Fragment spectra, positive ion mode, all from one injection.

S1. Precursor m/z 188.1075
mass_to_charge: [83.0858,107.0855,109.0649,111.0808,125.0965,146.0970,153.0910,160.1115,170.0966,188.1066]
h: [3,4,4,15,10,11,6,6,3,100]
ion: ["C6H11+","C8H11+","C7H9O+","C7H11O+",null,"C10H12N+",null,"C11H14N+","C12H12N+","C12H14NO+ precursor"]
Assignment: Best ion formula, uncertain: C12H14NO+. RT = 4.1 min

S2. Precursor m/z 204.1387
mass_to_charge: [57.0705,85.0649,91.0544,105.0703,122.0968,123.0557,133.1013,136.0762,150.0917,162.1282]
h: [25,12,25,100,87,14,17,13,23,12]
ion: ["C4H9+","C5H9O+","C7H7+","C8H9+","C8H12N+",null,"C10H13+","C8H10NO+","C9H12NO+","C11H16N+"]
Assignment: The ion is C13H18NO+. RT = 4.1 min

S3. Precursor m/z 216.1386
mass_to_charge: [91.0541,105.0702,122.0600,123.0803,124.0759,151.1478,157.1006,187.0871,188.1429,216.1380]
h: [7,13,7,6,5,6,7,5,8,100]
ion: ["C7H7+","C8H9+","C7H8NO+","C8H11O+","C7H10NO+",null,"C12H13+",null,"C13H18N+","C14H18NO+ precursor"]
Assignment: The ion is C14H18NO+. RT = 4.1 min

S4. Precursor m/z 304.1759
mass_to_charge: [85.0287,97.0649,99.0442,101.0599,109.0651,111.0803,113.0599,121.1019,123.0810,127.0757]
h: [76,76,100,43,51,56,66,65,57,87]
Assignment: No confident match or formula. RT = 4.2 min

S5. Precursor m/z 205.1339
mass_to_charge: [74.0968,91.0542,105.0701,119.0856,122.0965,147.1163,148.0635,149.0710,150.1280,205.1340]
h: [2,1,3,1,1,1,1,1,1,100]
ion: ["C4H12N+","C7H7+","C8H9+","C9H11+","C8H12N+","C11H15+","C8H8N2O+•","C8H9N2O+","C10H16N+","C12H17N2O+ precursor"]
Assignment: Likely formula C12H16N2O ([M+H]+, ion C12H17N2O+). RT = 4.2 min

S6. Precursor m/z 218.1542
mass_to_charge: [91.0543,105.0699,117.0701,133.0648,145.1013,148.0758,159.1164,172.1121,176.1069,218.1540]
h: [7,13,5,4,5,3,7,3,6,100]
ion: ["C7H7+","C8H9+","C9H9+","C9H9O+","C11H13+","C9H10NO+","C12H15+","C12H14N+","C11H14NO+","C14H20NO+ precursor"]
Assignment: The ion is C14H20NO+. RT = 4.4 min

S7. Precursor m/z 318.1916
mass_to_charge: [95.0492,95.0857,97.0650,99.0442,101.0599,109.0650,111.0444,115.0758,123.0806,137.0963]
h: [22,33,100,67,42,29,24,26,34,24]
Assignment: Unassigned. RT = 4.4 min

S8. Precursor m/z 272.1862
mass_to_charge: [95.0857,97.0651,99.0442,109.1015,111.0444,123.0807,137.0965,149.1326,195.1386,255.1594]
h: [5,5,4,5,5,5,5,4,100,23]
ion: ["C7H11+","C6H9O+",null,"C8H13+","C6H7O2+","C8H11O+","C9H13O+",null,"C12H19O2+","C14H23O4+"]
Assignment: The ion is C14H26NO4+. RT = 4.4 min

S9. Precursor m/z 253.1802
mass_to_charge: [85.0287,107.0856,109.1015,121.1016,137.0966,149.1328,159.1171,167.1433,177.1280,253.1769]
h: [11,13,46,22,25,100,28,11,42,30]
ion: ["C4H5O2+","C8H11+","C8H13+","C9H13+","C9H13O+","C11H17+","C12H15+","C11H19O+","C12H17O+",null]
Assignment: Likely formula C15H24O3 ([M+H]+, ion C15H25O3+). RT = 4.4 min

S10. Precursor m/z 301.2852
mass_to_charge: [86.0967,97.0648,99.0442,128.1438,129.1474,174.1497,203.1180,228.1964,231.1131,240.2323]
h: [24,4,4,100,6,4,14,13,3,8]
ion: ["C5H12N+",null,"C5H7O2+","C8H18N+",null,"C9H20NO2+",null,"C13H26NO2+",null,"C15H30NO+"]
Assignment: Likely formula C17H36N2O2 ([M+H]+, ion C17H37N2O2+). Class: Carboxylic acids and derivatives. RT = 4.5 min

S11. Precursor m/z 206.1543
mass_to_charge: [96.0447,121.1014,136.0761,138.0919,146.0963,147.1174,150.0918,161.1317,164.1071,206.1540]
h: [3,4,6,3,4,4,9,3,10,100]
ion: ["C5H6NO+","C9H13+","C8H10NO+","C8H12NO+","C10H12N+","C11H15+","C9H12NO+",null,"C10H14NO+","C13H20NO+ precursor"]
Assignment: Best ion formula, uncertain: C13H20NO+. RT = 4.5 min

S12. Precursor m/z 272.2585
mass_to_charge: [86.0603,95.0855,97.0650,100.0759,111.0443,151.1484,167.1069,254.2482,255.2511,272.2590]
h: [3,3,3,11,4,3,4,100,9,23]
ion: [null,null,null,"C5H10NO+",null,null,null,"C16H32NO+",null,"C16H34NO2+ precursor"]
Assignment: Likely formula C16H33NO2 ([M+H]+, ion C16H34NO2+). RT = 4.6 min.
Possible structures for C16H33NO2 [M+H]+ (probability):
  CCCCCCCCCCCCN1CCOC(O)C1 (in silico) (11%)
  other (89%)

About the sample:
Species: Homo sapiens
Acquired on: Q Exactive
This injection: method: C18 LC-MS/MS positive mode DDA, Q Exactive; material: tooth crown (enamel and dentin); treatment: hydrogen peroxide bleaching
Project: phase 3 300 human teeth samples
